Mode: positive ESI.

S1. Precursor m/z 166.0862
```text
166.086 <100> "C9H12NO2+ precursor"
74.024 <30> "C2H4NO2+ (loss of C7H8)"
96.044 <9> "C5H6NO+ (loss of C4H6O)"
75.026 <8>
56.050 <6> "C3H6N+"
81.034 <6> "C5H5O+ (loss of C4H7NO)"
102.055 <6> "C4H8NO2+ (loss of C5H4)"
149.027 <5>
95.049 <4> "C6H7O+ (loss of C3H5NO)"
148.076 <3> "C9H10NO+ (loss of H2O)"
109.052 <3>
110.060 <2> "C6H8NO+ (loss of C3H4O)"
123.068 <2>
120.081 <2> "C8H10N+ (loss of CH2O2)"
108.044 <1>
151.063 <1>
102.022 <1>
107.073 <1>
71.086 <1>
74.060 <1>
84.081 <1>
122.060 <1>
72.081 <1>
126.055 <1>
```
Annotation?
Ion formula C9H12NO2+; adduct and structure open. It comes off at 40 s.

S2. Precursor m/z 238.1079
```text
238.108 <100> "C12H16NO4+ precursor"
220.097 <10> "C12H14NO3+ (loss of H2O)"
192.102 <6> "C11H14NO2+ (loss of CH2O2)"
152.071 <4> "C8H10NO2+ (loss of C4H6O2)"
151.063 <3> "C8H9NO2+•"
81.034 <3> "C5H5O+"
93.057 <2> "C6H7N+•"
178.086 <2> "C10H12NO2+ (loss of C2H4O2)"
220.132 <2>
86.097 <1> "C5H12N+"
146.060 <1> "C9H8NO+ (loss of C3H8O3)"
107.073 <1> "C7H9N+•"
72.081 <1> "C4H10N+"
206.083 <1>
108.045 <1> "C6H6NO+"
84.081 <1> "C5H10N+"
70.066 <1> "C4H8N+"
76.040 <1> "C2H6NO2+"
96.081 <1> "C6H10N+"
96.045 <1> "C5H6NO+"
166.086 <1> "C9H12NO2+ (loss of C3H4O2)"
84.045 <1> "C4H6NO+"
150.092 <1> "C9H12NO+ (loss of C3H4O3)"
164.071 <1> "C9H10NO2+ (loss of C3H6O2)"
108.081 <1> "C7H10N+"
71.050 <1> "C4H7O+"
110.061 <1> "C6H8NO+"
114.066 <1>
180.102 <1> "C10H14NO2+ (loss of C2H2O2)"
123.068 <1>
136.076 <1> "C8H10NO+"
143.071 <1> "C7H11O3+ (loss of C5H5NO)"
197.041 <1>
129.103 <1>
162.055 <1> "C9H8NO2+ (loss of C3H8O2)"
122.061 <1> "C7H8NO+"
```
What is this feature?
Ion formula C12H16NO4+; adduct and structure open. It comes off at 40 s.

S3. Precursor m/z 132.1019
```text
86.096 <100> "C5H12N+ (loss of CH2O2)"
90.055 <51> "C3H8NO2+ (loss of C3H6)"
86.060 <13> "C4H8NO+ (loss of C2H6O)"
68.050 <3>
69.070 <3>
132.102 <3> "C6H14NO2+ precursor"
87.055 <1>
114.066 <1>
```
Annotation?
Ion formula C6H14NO2+; adduct and structure open. It comes off at 41 s.

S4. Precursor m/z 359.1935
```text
189.087 <100> "C7H13N2O4+"
86.060 <32> "C4H8NO+"
143.118 <15> "C7H15N2O+"
70.065 <10> "C4H8N+"
86.097 <8> "C5H12N+"
173.092 <5> "C7H13N2O3+"
127.087 <3>
68.050 <2>
155.082 <2>
359.195 <1> "C15H27N4O6+ precursor"
72.081 <1>
129.102 <1>
171.114 <1>
191.038 <1>
147.077 <1>
171.076 <1>
84.045 <1>
143.082 <1>
```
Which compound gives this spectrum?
Likely formula C15H26N4O6 ([M+H]+, ion C15H27N4O6+). Class: Carboxylic acids and derivatives. It comes off at 41 s.
Ranked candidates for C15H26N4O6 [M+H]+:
  CC(C)CC(NC(=O)CN)C(=O)N1CC(O)CC1C(=O)NCC(=O)O (in silico) (0.10)
  CCC(C)C(NC(=O)CN)C(=O)N1CC(O)CC1C(=O)NCC(=O)O (in silico) (0.04)
  not listed (0.86)

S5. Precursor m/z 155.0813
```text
155.081 <100> "C7H11N2O2+ precursor"
70.065 <16> "C4H8N+ (loss of C3H3NO2)"
127.087 <16> "C6H11N2O+ (loss of CO)"
113.964 <6>
82.065 <5> "C5H8N+ (loss of C2H3NO2)"
99.092 <4> "C5H11N2+ (loss of C2O2)"
100.024 <4>
85.040 <3> "C3H5N2O+ (loss of C4H6O)"
72.937 <3>
98.060 <2> "C5H8NO+ (loss of C2H3NO)"
137.071 <2> "C7H9N2O+ (loss of H2O)"
82.014 <2>
131.974 <1>
113.035 <1> "C4H5N2O2+ (loss of C3H6)"
90.948 <1>
114.040 <1>
110.072 <1>
118.035 <1>
```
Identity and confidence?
Ion formula C7H11N2O2+; adduct and structure open. Class: Carboxylic acids and derivatives. Possibly formed in the source. It comes off at 41 s.

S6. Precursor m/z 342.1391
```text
99.044 <100> "C5H7O2+"
69.034 <50> "C4H5O+"
145.050 <42> "C6H9O4+"
193.071 <41> "C7H13O6+"
85.029 <37> "C4H5O2+"
117.055 <34> "C5H9O3+"
127.039 <29> "C6H7O3+"
163.060 <28> "C6H11O5+"
129.055 <22> "C6H9O3+"
91.039 <16> "C3H7O3+"
97.028 <16> "C5H5O2+"
147.065 <12> "C6H11O4+"
61.029 <11> "C2H5O2+"
157.050 <10> "C7H9O4+"
111.044 <9> "C6H7O2+"
95.049 <9> "C6H7O+"
83.049 <9> "C5H7O+"
139.039 <7> "C7H7O3+"
74.097 <7>
73.029 <5> "C3H5O2+"
81.034 <4> "C5H5O+"
175.060 <4>
148.060 <3>
87.044 <3>
115.039 <3>
109.029 <3>
289.092 <3>
271.083 <3>
70.065 <2>
325.112 <2>
342.144 <2> "C12H24NO10+ precursor"
57.034 <2>
180.086 <2>
110.071 <2>
71.050 <2>
84.045 <2>
```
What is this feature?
Likely formula C12H20O10 ([M+NH4]+, ion C12H24NO10+). It comes off at 43 s.

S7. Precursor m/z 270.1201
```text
110.071 <100> "C5H8N3+"
156.077 <68> "C6H10N3O2+"
253.093 <59> "C10H13N4O4+ (loss of NH3)"
227.114 <40> "C9H15N4O3+ (loss of HNCO)"
210.087 <24> "C9H12N3O3+ (loss of CH4N2O)"
207.088 <22> "C9H11N4O2+ (loss of CH5NO2)"
181.109 <20> "C8H13N4O+ (loss of C2H3NO3)"
96.044 <16> "C5H6NO+"
270.120 <15> "C10H16N5O4+ precursor"
85.028 <12> "C4H5O2+"
212.111 <11>
229.068 <11>
76.040 <11> "C2H6NO2+"
90.055 <10> "C3H8NO2+"
115.050 <8> "C4H7N2O2+"
99.044 <7> "C5H7O2+"
180.077 <7> "C8H10N3O2+ (loss of C2H6N2O2)"
164.082 <6> "C8H10N3O+"
136.062 <6> "C5H6N5+"
163.060 <6>
211.108 <6>
122.071 <6> "C6H8N3+"
141.018 <6> "C6H5O4+"
117.055 <5> "C5H9O3+"
127.039 <5> "C6H7O3+"
70.066 <5> "C4H8N+"
173.092 <5> "C7H13N2O3+ (loss of C3H3N3O)"
209.103 <4> "C9H13N4O2+ (loss of CH3NO2)"
145.050 <4> "C6H9O4+"
159.029 <4>
224.092 <4>
84.044 <4>
69.034 <3>
174.045 <3>
111.044 <3>
191.040 <3>
```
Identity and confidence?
Likely formula C10H15N5O4 ([M+H]+, ion C10H16N5O4+). Class: Carboxylic acids and derivatives. It comes off at 43 s.
Ranked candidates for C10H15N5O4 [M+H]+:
  NC(=O)NCCC(=O)NC(Cc1c[nH]cn1)C(=O)O (in silico) (0.23)
  not listed (0.77)

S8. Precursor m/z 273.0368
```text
98.984 <100> "H4O4P+"
111.044 <34> "C6H7O2+"
139.039 <33> "C7H7O3+"
129.055 <25> "C6H9O3+"
95.049 <19>
157.050 <16>
83.049 <13> "C5H7O+"
175.060 <11> "C7H11O5+ (loss of H3PO4)"
147.065 <9>
273.036 <8> "C7H14O9P+ precursor"
85.029 <8> "C4H5O2+"
97.028 <7> "C5H5O2+"
93.034 <6>
69.034 <5> "C4H5O+"
115.039 <5> "C5H7O3+"
121.029 <5>
67.055 <3>
99.044 <2> "C5H7O2+"
116.995 <1>
186.087 <1>
206.978 <1>
```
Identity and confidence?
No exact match. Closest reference: 6-phosphogluconic acid, O=C(O)C(O)C(O)C(O)C(O)COP(=O)(O)O ([M+H-H2O]+ 259.0213), shifted by +14.0157 (+CH2). Ion formula C7H14O9P+. The scaffold is a hypothesis. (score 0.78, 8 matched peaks). It comes off at 46 s.

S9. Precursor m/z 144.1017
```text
144.102 <100> "C7H14NO2+ precursor"
98.096 <95> "C6H12N+ (loss of CH2O2)"
84.960 <9>
98.060 <9> "C5H8NO+ (loss of C2H6O)"
72.081 <4> "C4H10N+ (loss of C3H4O2)"
100.112 <3>
70.065 <3>
84.045 <2>
58.066 <1>
74.060 <1>
126.055 <1>
56.050 <1>
115.119 <1>
102.055 <1>
74.097 <1>
84.081 <1>
102.970 <1>
88.039 <1>
```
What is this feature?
Ion formula C7H14NO2+; adduct and structure open. It comes off at 46 s.

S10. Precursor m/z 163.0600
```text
69.034 <100> "C4H5O+ (loss of C2H6O4)"
99.044 <76> "C5H7O2+ (loss of CH2O2 + H2O)"
117.055 <35> "C5H9O3+ (loss of CH2O2)"
81.034 <13> "C5H5O+ (loss of CH6O4)"
128.071 <13>
71.049 <11> "C4H7O+ (loss of C2H4O4)"
87.044 <11> "C4H7O2+ (loss of C2H4O3)"
83.049 <10> "C5H7O+ (loss of CH4O4)"
73.029 <10> "C3H5O2+ (loss of C3H6O3)"
85.029 <7> "C4H5O2+ (loss of C2H6O3)"
121.069 <6>
74.060 <5>
55.055 <5> "C4H7+"
120.066 <5>
61.029 <5> "C2H5O2+"
75.064 <4>
82.065 <4>
145.050 <3>
100.076 <3>
57.034 <3>
56.050 <2>
127.039 <2>
53.039 <2>
131.034 <2>
102.055 <2>
163.063 <2>
91.039 <2>
103.058 <2>
60.045 <2>
128.951 <2>
104.043 <2>
134.900 <1>
57.963 <1>
```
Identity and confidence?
Ion formula C6H11O5+; adduct and structure open. It comes off at 51 s.

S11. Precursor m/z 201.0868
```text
201.087 <100> "C8H13N2O4+ precursor"
84.044 <65> "C4H6NO+"
86.060 <44> "C4H8NO+"
90.055 <43> "C3H8NO2+"
155.082 <40> "C7H11N2O2+ (loss of CH2O2)"
183.077 <28> "C8H11N2O3+ (loss of H2O)"
128.144 <16>
123.055 <15> "C6H7N2O+ (loss of C2H6O3)"
173.092 <14> "C7H13N2O3+ (loss of CO)"
98.060 <12> "C5H8NO+"
60.045 <12> "C2H6NO+"
98.984 <11>
183.158 <10>
70.066 <9> "C4H8N+"
130.050 <8> "C5H8NO3+ (loss of C3H5NO)"
165.065 <7> "C8H9N2O2+ (loss of 2 H2O)"
141.066 <7> "C6H9N2O2+ (loss of C2H4O2)"
159.076 <7> "C6H11N2O3+ (loss of C2H2O)"
137.060 <6>
156.102 <6>
129.066 <6> "C5H9N2O2+ (loss of C3H4O2)"
86.096 <6> "C5H12N+"
177.957 <5>
137.071 <5> "C7H9N2O+ (loss of CH2O2 + H2O)"
84.081 <5> "C5H10N+"
114.055 <5> "C5H8NO2+ (loss of C3H5NO2)"
183.063 <5>
72.081 <4> "C4H10N+"
153.066 <4> "C7H9N2O2+ (loss of CH4O2)"
155.975 <4>
95.049 <4> "C6H7O+"
147.055 <4> "C8H7N2O+ (loss of 3 H2O)"
81.034 <4> "C5H5O+"
61.029 <4> "C2H5O2+"
83.049 <4> "C5H7O+"
123.045 <4> "C7H7O2+ (loss of CH6N2O2)"
```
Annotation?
Ion formula C8H13N2O4+; adduct and structure open. It comes off at 51 s.

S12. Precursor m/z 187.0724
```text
84.045 <100> "C4H6NO+"
76.040 <25> "C2H6NO2+"
169.061 <11> "C7H9N2O3+ (loss of H2O)"
187.072 <8> "C7H11N2O4+ precursor"
141.066 <7> "C6H9N2O2+ (loss of CH2O2)"
99.055 <4> "C4H7N2O+ (loss of C3H4O3)"
81.034 <3>
83.049 <3>
70.065 <3>
99.044 <2>
98.984 <2>
72.081 <2>
127.050 <2>
113.071 <2>
140.995 <1>
96.044 <1>
116.071 <1>
119.975 <1>
142.050 <1>
69.034 <1>
56.050 <1>
55.055 <1>
127.039 <1>
```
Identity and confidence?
Ion formula C7H11N2O4+; adduct and structure open. Class: Carboxylic acids and derivatives. It comes off at 51 s.
Ranked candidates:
  NC(CCC(=O)O)C(=O)NCC(=O)O as [M+H-H2O]+ (0.28)
  Pyroglutamylglycine, O=C(O)CNC(=O)C1CCC(O)=N1 as [M+H]+ (0.19)
  not listed (0.53)

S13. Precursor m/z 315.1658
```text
187.108 <100> "C8H15N2O3+"
70.065 <67> "C4H8N+"
84.044 <26> "C4H6NO+"
129.066 <14> "C5H9N2O2+"
130.050 <13> "C5H8NO3+"
155.081 <13> "C7H11N2O2+"
127.087 <11> "C6H11N2O+"
244.129 <8> "C10H18N3O4+ (loss of C3H5NO)"
315.164 <8> "C13H23N4O5+ precursor"
101.071 <7> "C4H9N2O+"
187.072 <7> "C7H11N2O4+"
169.061 <7> "C7H9N2O3+"
141.102 <5> "C7H13N2O+"
147.076 <5> "C5H11N2O3+"
298.103 <5>
141.066 <5> "C6H9N2O2+"
186.087 <5> "C7H12N3O3+"
241.082 <4> "C10H13N2O5+ (loss of C3H10N2)"
102.055 <4> "C4H8NO2+"
240.098 <4>
274.198 <3>
80.929 <3>
239.838 <3>
```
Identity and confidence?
Likely formula C13H22N4O5 ([M+H]+, ion C13H23N4O5+). Class: Polypeptides. It comes off at 51 s.
Ranked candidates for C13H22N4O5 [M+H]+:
  CC(N)C(=O)NCC(=O)N1CCCC1C(=O)NC(C)C(=O)O (in silico) (0.21)
  not listed (0.79)

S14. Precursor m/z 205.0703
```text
81.034 <100> "C5H5O+"
99.044 <79> "C5H7O2+"
69.034 <48> "C4H5O+"
83.049 <37> "C5H7O+"
117.055 <22> "C5H9O3+ (loss of C3H4O3)"
127.039 <17> "C6H7O3+ (loss of C2H6O3)"
71.049 <16> "C4H7O+"
145.049 <9> "C6H9O4+ (loss of C2H4O2)"
87.044 <8> "C4H7O2+"
109.028 <7> "C6H5O2+ (loss of C2H8O4)"
187.061 <6> "C8H11O5+ (loss of H2O)"
163.060 <6> "C6H11O5+ (loss of C2H2O)"
97.028 <6> "C5H5O2+"
130.050 <5>
55.018 <5> "C3H3O+"
55.055 <4> "C4H7+"
141.055 <4>
159.066 <3>
170.045 <3>
205.070 <3> "C8H13O6+ precursor"
85.029 <3>
73.029 <3>
148.061 <2>
128.951 <2>
53.039 <2>
115.039 <2>
163.941 <1>
84.045 <1>
102.055 <1>
187.010 <1>
142.087 <1>
120.081 <1>
99.008 <1>
123.044 <1>
```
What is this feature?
Likely formula C8H12O6 ([M+H]+, ion C8H13O6+). It comes off at 53 s.

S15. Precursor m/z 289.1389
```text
289.139 <100> "C12H21N2O6+ precursor"
271.129 <20> "C12H19N2O5+ (loss of H2O)"
217.097 <14> "C12H13N2O2+ (loss of H8O4)"
175.087 <14> "C10H11N2O+"
235.108 <8> "C12H15N2O3+ (loss of 3 H2O)"
253.118 <8> "C12H17N2O4+ (loss of 2 H2O)"
189.102 <8> "C11H13N2O+"
193.097 <7> "C10H13N2O2+ (loss of C2H8O4)"
163.087 <4> "C9H11N2O+"
205.097 <3> "C11H13N2O2+ (loss of CH8O4)"
181.097 <3> "C9H13N2O2+"
133.076 <3> "C8H9N2+"
211.108 <3> "C10H15N2O3+ (loss of C2H6O3)"
115.039 <3> "C5H7O3+"
223.108 <3> "C11H15N2O3+ (loss of CH6O3)"
147.092 <3> "C9H11N2+"
145.076 <2> "C9H9N2+"
127.039 <2> "C6H7O3+"
61.029 <2> "C2H5O2+"
135.092 <2> "C8H11N2+"
171.091 <1> "C11H11N2+"
207.112 <1> "C11H15N2O2+ (loss of CH6O4)"
191.082 <1> "C10H11N2O2+ (loss of C2H10O4)"
69.034 <1> "C4H5O+"
187.086 <1> "C11H11N2O+"
139.038 <1> "C7H7O3+"
271.082 <1>
81.034 <1> "C5H5O+"
97.028 <1> "C5H5O2+"
145.049 <1> "C6H9O4+"
194.079 <1>
131.060 <1> "C8H7N2+"
161.108 <1> "C10H13N2+"
199.085 <1>
121.029 <1> "C7H5O2+"
70.065 <1>
```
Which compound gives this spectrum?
Likely formula C12H20N2O6 ([M+H]+, ion C12H21N2O6+). Class: Diazines. It comes off at 54 s.
Ranked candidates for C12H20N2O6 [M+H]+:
  4-[6-(2,3,4-trihydroxybutyl)pyrazin-2-yl]butane-1,2,3-triol, OCC(O)C(O)Cc1cncc(CC(O)C(O)CO)n1 (0.09)
  4-[5-(2,3,4-trihydroxybutyl)pyrazin-2-yl]butane-1,2,3-triol, OCC(O)C(O)Cc1cnc(CC(O)C(O)CO)cn1 (in silico) (0.06)
  not listed (0.85)

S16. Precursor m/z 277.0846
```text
213.087 <100> "C9H13N2O4+ (loss of CH4OS)"
84.044 <30> "C4H6NO+"
195.076 <22> "C9H11N2O3+ (loss of CH6O2S)"
130.050 <19> "C5H8NO3+"
166.053 <14> "C5H12NO3S+"
277.086 <13> "C10H17N2O5S+ precursor"
167.081 <13> "C8H11N2O2+"
259.075 <12> "C10H15N2O4S+ (loss of H2O)"
102.055 <5> "C4H8NO2+"
56.050 <4> "C3H6N+"
75.027 <4>
115.039 <3>
99.044 <3>
74.024 <3>
178.051 <2>
139.087 <2>
111.044 <2>
145.049 <2>
172.001 <1>
126.063 <1>
152.162 <1>
103.065 <1>
165.965 <1>
64.882 <1>
81.034 <1>
117.054 <1>
```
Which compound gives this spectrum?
Ion formula C10H17N2O5S+; adduct and structure open. Class: Carboxylic acids and derivatives. It comes off at 54 s.

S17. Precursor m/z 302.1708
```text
189.087 <100> "C7H13N2O4+"
86.060 <31> "C4H8NO+"
302.171 <14> "C13H24N3O5+ precursor"
86.097 <14> "C5H12N+"
227.139 <5> "C11H19N2O3+ (loss of C2H5NO2)"
199.144 <4>
70.066 <2>
132.066 <2>
114.055 <1>
68.050 <1>
116.071 <1>
```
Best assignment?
Likely formula C13H23N3O5 ([M+H]+, ion C13H24N3O5+). Class: Carboxylic acids and derivatives. It comes off at 56 s.
Ranked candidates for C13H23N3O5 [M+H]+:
  CC(C)CC(N)C(=O)N1CC(O)CC1C(=O)NCC(=O)O (in silico) (0.09)
  CCC(C)C(N)C(=O)N1CC(O)CC1C(=O)NCC(=O)O (in silico) (0.06)
  not listed (0.85)

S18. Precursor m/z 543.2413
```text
187.108 <100> "C8H15N2O3+"
357.177 <72>
70.065 <40> "C4H8N+"
244.129 <17> "C10H18N3O4+"
171.076 <17> "C7H11N2O3+"
86.060 <15> "C4H8NO+"
127.086 <12> "C6H11N2O+"
155.081 <10> "C7H11N2O2+"
143.081 <8> "C6H11N2O2+"
159.077 <4> "C6H11N2O3+"
187.072 <4>
411.831 <3>
261.845 <3>
141.066 <3>
102.055 <3>
438.532 <3>
391.998 <3>
197.775 <2>
243.148 <2>
164.810 <2>
79.890 <2>
65.096 <2>
```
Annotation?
Likely formula C22H34N6O10 ([M+H]+, ion C22H35N6O10+). It comes off at 57 s.
Ranked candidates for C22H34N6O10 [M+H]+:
  CC(NC(=O)C1CCCN1C(=O)CNC(=O)C1CC(O)CN1C(=O)C(CCC(=O)O)NC(=O)CN)C(=O)O (in silico) (0.19)
  not listed (0.81)

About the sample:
Source: Paenibacillus alvei
Mass spectrometer: Q Exactive
Study design: Three Paenibacillus species were grown in spent coffee grounds and sampled over an 8-day incubation. Uninoculated coffee grounds and culture medium blanks serve as controls to see how each bacterium changes the coffee metabolome.
This injection: material: spent coffee grounds; extract: methanol-water 4:1; method: C18 positive mode Q Exactive; time: 0 days; treatment: inoculated with Paenibacillus
Study: Paenibacillus in spent coffee grounds
Keywords: Paenibacillus, Coffee, Food
